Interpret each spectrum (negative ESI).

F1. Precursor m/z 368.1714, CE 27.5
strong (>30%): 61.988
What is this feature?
Composition C18H26NO7-; not identified further.

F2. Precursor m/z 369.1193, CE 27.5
strong (>30%): 163.076 [C10H11O2-] 161.024 [C9H5O3-] 207.066 [C11H11O4- (loss of C6H10O5)] 369.119 [precursor] 122.037 [C7H6O2-•]
medium (5-30%): 133.030 [C8H5O2-] 164.080
weak (<5%): 208.070 85.029 [C4H5O2-]
What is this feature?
Likely formula C17H22O9 ([M-H]-, ion C17H21O9-).

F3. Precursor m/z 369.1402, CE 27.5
strong (>30%): 369.140 [precursor] 237.098 [C9H17O7- (loss of C5H8O4)] 101.024 [C4H5O3-] 71.014 [C3H3O2-] 59.014 [C2H3O2-]
medium (5-30%): 73.029 [C3H5O2-] 161.046 [C6H9O5-] 85.029 [C4H5O2-] 89.024 [C3H5O3-] 113.024 [C5H5O3-]
Annotation?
Composition C14H25O11-; not identified further.
